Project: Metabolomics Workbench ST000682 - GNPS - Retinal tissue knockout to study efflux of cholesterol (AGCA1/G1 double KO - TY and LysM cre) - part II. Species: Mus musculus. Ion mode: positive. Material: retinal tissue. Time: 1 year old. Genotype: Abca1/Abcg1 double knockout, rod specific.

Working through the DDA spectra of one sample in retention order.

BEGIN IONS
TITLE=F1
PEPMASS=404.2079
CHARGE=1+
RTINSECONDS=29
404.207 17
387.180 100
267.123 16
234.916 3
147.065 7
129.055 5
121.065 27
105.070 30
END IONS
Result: Ion C22H30NO6+, likely [M+NH4]+ of C22H26O6; structure open. (p = 0.99).
Peak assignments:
  105.070 C8H9+
  121.065 C8H9O+
  129.055 C6H9O3+
  147.065 C6H11O4+
  267.123 C14H19O5+
  387.180 C22H27O6+
  404.207 precursor
Structure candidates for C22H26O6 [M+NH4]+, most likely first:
  Cc1ccc(C2OC3COC(c4ccc(C)cc4)OC3C(C(O)CO)O2)cc1, p=0.47
  Cc1cccc(C2OC3COC(c4cccc(C)c4)OC3C(C(O)CO)O2)c1, p=0.06
  Cc1ccccc1C1OC2COC(c3ccccc3C)OC2C(C(O)CO)O1, p=0.05
  Cc1ccc(C2OCC(C3OC(c4ccc(C)cc4)OC3C(O)CO)O2)cc1, p=0.04
  none of these, p=0.38

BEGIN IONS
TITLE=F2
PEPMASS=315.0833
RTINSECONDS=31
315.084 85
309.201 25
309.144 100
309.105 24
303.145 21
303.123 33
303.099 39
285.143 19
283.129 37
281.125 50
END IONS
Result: Unknown.

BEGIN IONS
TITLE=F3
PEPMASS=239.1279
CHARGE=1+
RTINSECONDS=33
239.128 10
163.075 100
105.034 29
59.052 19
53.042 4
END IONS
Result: Ion C13H19O4+, likely [M+H]+ of C13H18O4; structure open. Class: Benzene and substituted derivatives. (p = 0.97).
Peak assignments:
  105.034 C7H5O+
  163.075 C10H11O2+
  239.128 precursor
Structure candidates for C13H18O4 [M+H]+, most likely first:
  1-(2-hydroxypropoxy)propan-2-yl benzoate, CC(O)COCC(C)OC(=O)c1ccccc1, p=0.30
  3-(3-hydroxypropoxy)propyl benzoate, O=C(OCCCOCCCO)c1ccccc1, p=0.12
  2-(2-hydroxypropoxy)propyl benzoate, CC(O)COC(C)COC(=O)c1ccccc1, p=0.06
  1-(1-hydroxypropan-2-yloxy)propan-2-yl benzoate, CC(CO)OCC(C)OC(=O)c1ccccc1, p=0.06
  2-(1-hydroxypropan-2-yloxy)propyl benzoate, CC(CO)OC(C)COC(=O)c1ccccc1, p=0.03
  none of these, p=0.43

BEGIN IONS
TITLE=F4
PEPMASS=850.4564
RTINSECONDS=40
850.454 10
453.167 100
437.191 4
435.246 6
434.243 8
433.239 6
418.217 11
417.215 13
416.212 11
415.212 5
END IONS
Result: Not annotated.

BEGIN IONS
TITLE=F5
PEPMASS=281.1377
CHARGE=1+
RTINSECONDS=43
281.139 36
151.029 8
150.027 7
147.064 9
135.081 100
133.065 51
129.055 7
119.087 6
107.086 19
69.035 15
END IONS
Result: Composition C15H21O5+; not identified further. (p = 0.99).
Peak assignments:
  107.086 C8H11+
  129.055 C6H9O3+
  133.065 C9H9O+
  135.081 C9H11O+
  147.064 C6H11O4+
  281.139 precursor
